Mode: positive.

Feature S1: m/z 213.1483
67.0545,64 (C5H7+);69.0701,22 (C5H9+);79.0544,23 (C6H7+);81.0700,100 (C6H9+);83.0855,24 (C6H11+);91.0541,21 (C7H7+);93.0699,64 (C7H9+);95.0855,40 (C7H11+);97.0648,16 (C6H9O+);107.0854,39 (C8H11+);
121.1009,23 (C9H13+);131.9297,17;133.1011,26 (C10H13+);135.1167,36 (C10H15+);149.1325,58 (C11H17+);149.9404,34;159.1168,21 (C12H15+);181.1221,33 (C11H17O2+)
ID: Composition C12H21O3+; not identified further. Elutes at 3.1 min.

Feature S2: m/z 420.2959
67.0545,24 (C5H7+);71.0857,15 (C5H11+);81.0337,13 (C5H5O+);81.0700,14 (C6H9+);99.0805,15 (C6H11O+);109.1012,51 (C8H13+);121.0283,23 (C7H5O2+);125.0963,14 (C8H13O+);139.1117,13 (C9H15O+);155.1065,21 (C9H15O2+);
173.1172,41 (C9H17O3+);193.1222,21 (C12H17O2+);229.1434,100 (C12H21O4+);275.2005,22 (C18H27O2+);285.1686,20;293.2103,46 (C18H29O3+);367.2488,22 (C21H35O5+);385.2582,34 (C21H37O6+)
ID: Likely formula C21H38O7 ([M+NH4]+, ion C21H42NO7+). Likely class: Fatty Acyls. Elutes at 3.1 min.

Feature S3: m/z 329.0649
99.0440,8 (C5H7O2+);257.0442,100 (C14H9O5+);258.0476,7;275.0545,16 (C14H11O6+);311.0542,33 (C17H11O6+)
ID: Composition C17H13O7+; not identified further. Elutes at 3.1 min.

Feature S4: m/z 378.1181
57.0703,11 (C4H9+);67.0546,7 (C5H7+);81.0700,11 (C6H9+);83.0857,6 (C6H11+);93.0699,6 (C7H9+);95.0854,9 (C7H11+);109.1012,6 (C8H13+);125.0962,5 (C8H13O+);257.0441,100 (C14H9O5+);258.0470,8;
275.0548,11 (C14H11O6+);305.2469,14;306.2498,6;311.0541,89 (C17H11O6+);312.0565,7;323.2577,10;329.0651,75 (C17H13O7+);330.0681,7
ID: Likely formula C18H16O8 ([M+NH4]+, ion C18H20NO8+). Elutes at 3.1 min.
Ranked candidates for C18H16O8 [M+NH4]+: COCc1c(O)c(C(=O)O)c(C)c2c1OC(=O)c1c(C)cc(O)cc1O2 (in silico) (0.12); COCc1c(O)cc(C)c2c1Oc1c(cc(O)c(C(=O)O)c1C)OC2=O (in silico) (0.03); something else (0.85)

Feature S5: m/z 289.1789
55.0547,13 (C4H7+);81.0700,7 (C6H9+);83.0856,46 (C6H11+);93.0699,15 (C7H9+);107.0854,17 (C8H11+);119.0852,7 (C9H11+);121.0648,16 (C8H9O+);125.0962,10 (C8H13O+);135.0804,30 (C9H11O+);145.1011,11 (C11H13+);
161.0961,7 (C11H13O+);163.0755,11 (C10H11O2+);204.1509,8 (C14H20O+•);205.1587,13 (C14H21O+);231.1379,21 (C15H19O2+);246.1614,7 (C16H22O2+•);247.1690,39 (C16H23O2+);289.1793,100 (C18H25O3+ (precursor))
ID: Composition C18H25O3+; not identified further. Elutes at 3.1 min.

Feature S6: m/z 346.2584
55.0547,30 (C4H7+);67.0545,78 (C5H7+);69.0702,36 (C5H9+);79.0544,35 (C6H7+);81.0700,100 (C6H9+);93.0699,67 (C7H9+);95.0856,57 (C7H11+);97.1011,30 (C7H13+);107.0855,44 (C8H11+);109.1012,46 (C8H13+);
121.1010,38 (C9H13+);125.0960,30 (C8H13O+);133.1011,33 (C10H13+);139.1117,36 (C9H15O+);147.1169,36 (C11H15+);275.2003,68 (C18H27O2+);293.2108,35 (C18H29O3+);329.0652,71
ID: Likely formula C18H32O5 ([M+NH4]+, ion C18H36NO5+). Elutes at 3.1 min.

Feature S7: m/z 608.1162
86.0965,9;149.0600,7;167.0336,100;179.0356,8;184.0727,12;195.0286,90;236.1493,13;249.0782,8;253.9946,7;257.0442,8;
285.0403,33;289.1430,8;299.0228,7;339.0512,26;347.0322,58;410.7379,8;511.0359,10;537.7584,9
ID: Unassigned. Elutes at 3.1 min.

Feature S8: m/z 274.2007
81.0336,21 (C5H5O+);81.0700,6 (C6H9+);83.0856,15 (C6H11+);91.0541,6 (C7H7+);93.0699,5 (C7H9+);95.0490,11 (C6H7O+);111.0803,10 (C7H11O+);121.1011,6 (C9H13+);131.0854,8 (C10H11+);133.1011,10 (C10H13+);
147.1167,13 (C11H15+);149.0962,10 (C10H13O+);157.1010,12 (C12H13+);175.1117,18 (C12H15O+);193.1222,100 (C12H17O2+);194.1256,6;225.1485,69 (C13H21O3+);226.1517,5
ID: Likely formula C14H24O4 ([M+NH4]+, ion C14H28NO4+). Elutes at 3.2 min.
Ranked candidates for C14H24O4 [M+NH4]+: methyl 7-(2-methoxy-5-oxocyclopentyl)heptanoate, COC(=O)CCCCCCC1C(=O)CCC1OC (0.21); dimethyl (E)-dodec-2-enedioate, COC(=O)C=CCCCCCCCCC(=O)OC (0.09); something else (0.70)

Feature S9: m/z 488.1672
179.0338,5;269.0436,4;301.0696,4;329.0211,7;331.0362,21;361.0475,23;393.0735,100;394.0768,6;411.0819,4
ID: No confident match or formula. Elutes at 3.2 min.

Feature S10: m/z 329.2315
67.0545,42 (C5H7+);69.0701,29 (C5H9+);71.0858,44 (C5H11+);81.0700,49 (C6H9+);83.0856,27 (C6H11+);93.0699,51 (C7H9+);95.0855,43 (C7H11+);99.0804,32 (C6H11O+);107.0855,36 (C8H11+);109.1011,61 (C8H13+);
121.1011,47 (C9H13+);135.1167,32 (C10H15+);139.1117,65;157.1223,87 (C9H17O2+);173.1174,46;257.0443,43;277.2158,73;293.2104,100
ID: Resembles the [M+H]+ spectrum of FA 18:3;O (m/z 295.2268); the precursor differs by +H2O2. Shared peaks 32, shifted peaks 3. Ion C18H33O5+, neutral C18H32O5. The formula is firmer than the structure. Elutes at 3.3 min.

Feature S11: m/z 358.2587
81.0700,25 (C6H9+);93.0699,18 (C7H9+);95.0855,31 (C7H11+);107.0855,22 (C8H11+);109.1012,20 (C8H13+);119.0854,18 (C9H11+);121.1011,25 (C9H13+);123.0804,17 (C8H11O+);125.0961,22 (C8H13O+);131.0856,17 (C10H11+);
135.0804,16 (C9H11O+);145.1012,18 (C11H13+);161.0958,16 (C11H13O+);255.1741,21 (C18H23O+);273.1845,100 (C18H25O2+);291.1948,63 (C18H27O3+);305.2104,34 (C19H29O3+);323.2213,67 (C19H31O4+)
ID: Likely formula C19H32O5 ([M+NH4]+, ion C19H36NO5+). Likely class: Fatty Acyls. Elutes at 3.3 min.

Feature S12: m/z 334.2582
67.0545,23 (C5H7+);71.0494,66 (C4H7O+);81.0700,26 (C6H9+);93.0698,18 (C7H9+);95.0855,18 (C7H11+);97.1011,21 (C7H13+);107.0854,23 (C8H11+);109.1011,37 (C8H13+);113.0960,26 (C7H13O+);125.0960,35 (C8H13O+);
155.1066,37 (C9H15O2+);159.1169,22 (C12H15+);173.1173,100 (C9H17O3+);177.1275,26 (C12H17O+);187.1328,75 (C10H19O3+);203.1277,36 (C10H19O4+);235.1690,38 (C15H23O2+);241.1798,39 (C14H25O3+)
ID: Likely formula C17H32O5 ([M+NH4]+, ion C17H36NO5+). Elutes at 3.3 min.

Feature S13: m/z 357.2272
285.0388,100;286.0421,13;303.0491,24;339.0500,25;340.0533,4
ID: No confident match or formula. Elutes at 3.3 min.

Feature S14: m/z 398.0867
241.0494,10 (C14H9O4+);255.0650,6 (C15H11O4+);267.0642,10 (C16H11O4+);269.0439,9 (C15H9O5+);283.0592,9 (C16H11O5+);285.0387,83 (C15H9O6+);286.0423,5;295.0594,13 (C17H11O5+);303.0491,13 (C15H11O7+);311.0540,23 (C17H11O6+);
324.0258,45;327.0493,8 (C17H11O7+);339.0498,94 (C18H11O7+);340.0531,8;365.0534,5;380.0764,100 (C20H14NO7+);381.0794,9;398.0868,77 (C20H16NO8+ (precursor))
ID: Composition C20H16NO8+; not identified further. Elutes at 3.4 min.

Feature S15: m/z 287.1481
95.0855,6 (C7H11+);119.0855,22 (C9H11+);131.0854,10 (C10H11+);133.0647,6 (C9H9O+);133.1012,7 (C10H13+);137.0959,7 (C9H13O+);139.0387,9 (C7H7O3+);149.0962,12 (C10H13O+);159.0804,10 (C11H11O+);177.0909,28 (C11H13O2+);
187.0752,38 (C12H11O2+);195.1015,7 (C11H15O3+);205.0859,43 (C12H13O3+);223.0966,9 (C12H15O4+);226.2167,8;237.1120,100 (C13H17O4+);238.1153,7;269.1376,6 (C14H21O5+)
ID: Likely formula C14H22O6 ([M+H]+, ion C14H23O6+). Elutes at 3.4 min.

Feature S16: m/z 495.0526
95.0856,3;169.0495,4 (C8H9O4+);179.0336,6 (C9H7O4+);285.0386,7;335.0521,41 (C17H12NaO6+);361.0319,100;362.0351,11;379.0425,68;380.0465,4;427.0323,6 (C20H11O11+);
428.0371,3;429.0338,4
ID: C22H16O12, seen as [M+Na]+; assigned to Fumarprotocetraric Acid, Cc1cc(O)c(C=O)c2c1C(=O)Oc1c(COC(=O)C=CC(=O)O)c(O)c(C(=O)O)c(C)c1O2. Likely class: Depsides and depsidones. Elutes at 3.4 min.
Ranked candidates for C22H16O12 [M+Na]+: Fumarprotocetraric Acid, Cc1cc(O)c(C=O)c2c1C(=O)Oc1c(COC(=O)C=CC(=O)O)c(O)c(C(=O)O)c(C)c1O2 (0.91); Cc1cc(O)c(C=O)c2c1C(=O)Oc1c(CC(=O)OC=CC(=O)O)c(O)c(C(=O)O)c(C)c1O2 (0.07); something else (0.02)

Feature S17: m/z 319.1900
57.0339,29 (C3H5O+);67.0545,18 (C5H7+);71.0494,20 (C4H7O+);91.0542,18 (C7H7+);93.0698,20 (C7H9+);95.0855,26 (C7H11+);109.0648,15 (C7H9O+);109.1012,37 (C8H13+);119.0854,36 (C9H11+);129.0699,12 (C10H9+);
131.0853,13 (C10H11+);135.0804,22 (C9H11O+);137.0961,100 (C9H13O+);169.1223,29 (C10H17O2+);171.1168,15 (C13H15+);189.1274,15 (C13H17O+);201.1483,33 (C11H21O3+);319.1900,12 (C19H27O4+ (precursor))
ID: Composition C19H27O4+; not identified further. Elutes at 3.4 min.

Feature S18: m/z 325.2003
67.0545,33 (C5H7+);81.0336,29 (C5H5O+);81.0700,56 (C6H9+);83.0492,30 (C5H7O+);93.0699,28 (C7H9+);95.0855,34 (C7H11+);107.0491,37 (C7H7O+);111.0440,39 (C6H7O2+);123.0803,31 (C8H11O+);135.1167,31 (C10H15+);
159.1167,35 (C12H15+);177.1274,28 (C12H17O+);187.1117,37;223.1328,24;233.1537,26;241.1433,44;289.1792,100 (C18H25O3+);307.1898,28 (C18H27O4+)
ID: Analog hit: FA 18:2;O3 | [M+H-H2O]+ | delta +13.9793 | +O -H2. 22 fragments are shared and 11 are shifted. Ion formula C18H29O5+. Treat the relationship as a lead only. Elutes at 3.4 min.

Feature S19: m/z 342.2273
57.0339,47 (C3H5O+);67.0545,46 (C5H7+);79.0544,37 (C6H7+);81.0700,80 (C6H9+);83.0492,67 (C5H7O+);93.0698,48 (C7H9+);95.0855,37 (C7H11+);97.0648,75 (C6H9O+);107.0855,46 (C8H11+);109.0648,89 (C7H9O+);
109.1011,37 (C8H13+);121.1011,50 (C9H13+);123.0803,37 (C8H11O+);125.0596,36 (C7H9O2+);133.1011,42 (C10H13+);159.0804,44 (C11H11O+);233.1533,38 (C15H21O2+);289.1793,100 (C18H25O3+)
ID: Likely formula C18H28O5 ([M+NH4]+, ion C18H32NO5+). Elutes at 3.4 min.

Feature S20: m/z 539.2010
361.1992,9;403.2090,81;404.2131,6;503.2249,100 (C25H36NaO9+);504.2294,11;539.2006,44 (C25H37ClNaO9+ (precursor))
ID: Likely formula C25H37ClO9 ([M+Na]+, ion C25H37ClNaO9+). Elutes at 3.5 min.

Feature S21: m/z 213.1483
71.0494,61 (C4H7O+);79.0543,6 (C6H7+);81.0700,8 (C6H9+);85.0284,100 (C4H5O2+);93.0698,11 (C7H9+);95.0854,9 (C7H11+);97.0648,6 (C6H9O+);99.0440,9 (C5H7O2+);107.0854,5 (C8H11+);119.0854,13 (C9H11+);
121.1011,34 (C9H13+);123.0803,10 (C8H11O+);135.1167,17 (C10H15+);139.1116,32 (C9H15O+);145.1011,12 (C11H13+);153.1273,15 (C10H17O+);163.1116,22 (C11H15O+);181.1222,29 (C11H17O2+)
ID: Likely formula C12H20O3 ([M+H]+, ion C12H21O3+). Elutes at 3.5 min.

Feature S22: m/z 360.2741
67.0545,40 (C5H7+);79.0543,36 (C6H7+);81.0700,80 (C6H9+);93.0699,63 (C7H9+);95.0855,54 (C7H11+);105.0698,36 (C8H9+);107.0855,52 (C8H11+);119.0855,51 (C9H11+);121.1011,72 (C9H13+);131.0855,35 (C10H11+);
133.1011,54 (C10H13+);147.1168,38 (C11H15+);149.1324,34 (C11H17+);159.1168,40 (C12H15+);195.1378,64 (C12H19O2+);227.1642,41 (C13H23O3+);235.1691,77;275.2000,100 (C18H27O2+)
ID: Likely formula C19H34O5 ([M+NH4]+, ion C19H38NO5+). Elutes at 3.5 min.

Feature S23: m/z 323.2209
67.0546,38 (C5H7+);81.0700,60 (C6H9+);91.0543,36 (C7H7+);93.0699,59 (C7H9+);95.0855,51 (C7H11+);97.1011,49 (C7H13+);105.0699,47 (C8H9+);107.0854,65 (C8H11+);119.0854,39 (C9H11+);121.1012,35 (C9H13+);
125.0962,80 (C8H13O+);133.1010,48 (C10H13+);135.0802,48 (C9H11O+);145.1011,37 (C11H13+);147.1168,97 (C11H15+);273.1842,100 (C18H25O2+);291.1948,86 (C18H27O3+);305.2103,38 (C19H29O3+)
ID: Composition C19H31O4+; not identified further. Elutes at 3.5 min.

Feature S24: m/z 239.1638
79.0544,28 (C6H7+);81.0700,42 (C6H9+);89.0597,33;91.0543,32 (C7H7+);93.0698,49 (C7H9+);95.0491,68 (C6H7O+);95.0855,32 (C7H11+);97.0648,33 (C6H9O+);105.0699,41 (C8H9+);107.0491,46 (C7H7O+);
107.0855,25 (C8H11+);119.0855,33 (C9H11+);133.0647,31;161.1326,29 (C12H17+);179.1429,84 (C12H19O+);185.1324,32 (C14H17+);203.1431,29 (C14H19O+);221.1537,100 (C14H21O2+)
ID: Composition C14H23O3+; not identified further. Elutes at 3.5 min.

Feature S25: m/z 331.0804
121.0645,3;161.0598,4;165.0547,5 (C9H9O3+);167.0339,12 (C8H7O4+);183.0804,3;201.0545,5 (C12H9O3+);211.0753,5 (C14H11O2+);229.0857,5 (C14H13O3+);239.0699,4 (C15H11O3+);257.0803,6 (C15H13O4+);
267.0647,15 (C16H11O4+);277.2153,4;285.0751,100 (C16H13O5+);286.0785,8;295.0591,3;303.0854,8 (C16H15O6+);313.0697,29 (C17H13O6+)
ID: Composition C17H15O7+; not identified further. Elutes at 3.5 min.

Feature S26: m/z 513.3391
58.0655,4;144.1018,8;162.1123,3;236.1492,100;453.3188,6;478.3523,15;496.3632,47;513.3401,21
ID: Unassigned. Elutes at 3.5 min.

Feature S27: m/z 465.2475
57.0339,54 (C3H5O+);67.0545,52 (C5H7+);79.0543,68 (C6H7+);81.0699,62 (C6H9+);85.0285,66 (C4H5O2+);91.0542,52 (C7H7+);93.0699,80 (C7H9+);95.0854,52 (C7H11+);97.0284,100 (C5H5O2+);103.0389,48 (C4H7O3+);
105.0699,55 (C8H9+);107.0855,43 (C8H11+);119.0855,60 (C9H11+);121.1011,45 (C9H13+);131.0855,51 (C10H11+);133.1012,52 (C10H13+);145.1012,51 (C11H13+);147.1168,44 (C11H15+)
ID: Likely formula C25H36O8 ([M+H]+, ion C25H37O8+). Elutes at 3.6 min.

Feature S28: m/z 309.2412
67.0545,44 (C5H7+);71.0858,80 (C5H11+);79.0544,28 (C6H7+);81.0700,44 (C6H9+);83.0856,22 (C6H11+);93.0698,44 (C7H9+);95.0855,33 (C7H11+);97.1011,36 (C7H13+);99.0804,73 (C6H11O+);107.0855,42 (C8H11+);
109.1011,29 (C8H13+);121.1011,28 (C9H13+);125.0960,43 (C8H13O+);135.1167,31 (C10H15+);151.1117,40 (C10H15O+);161.1325,26 (C12H17+);163.1117,24 (C11H15O+);277.2156,100 (C18H29O2+)
ID: Composition C19H33O3+; not identified further. Likely class: Fatty Acyls. Elutes at 3.6 min.

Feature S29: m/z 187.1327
67.0546,60 (C5H7+);81.0699,7 (C6H9+);83.0856,6 (C6H11+);85.0648,4;91.0542,3;95.0855,7 (C7H11+);109.1012,100 (C8H13+);110.1044,4;111.0803,4;119.0856,7 (C9H11+);
137.0962,5 (C9H13O+);155.1066,9 (C9H15O2+);173.1172,25 (C9H17O3+)
ID: Likely formula C10H18O3 ([M+H]+, ion C10H19O3+). Elutes at 3.6 min.
Ranked candidates for C10H18O3 [M+H]+: Methyl 9-oxononanoate, COC(=O)CCCCCCCC=O (0.33); something else (0.67)

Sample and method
Source given for the study: environmental samples
Mass spectrometer: Q Exactive
Preparation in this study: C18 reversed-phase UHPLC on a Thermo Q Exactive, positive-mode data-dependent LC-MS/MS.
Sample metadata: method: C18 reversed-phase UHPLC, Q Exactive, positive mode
Study: EMP 500 Metabolomics
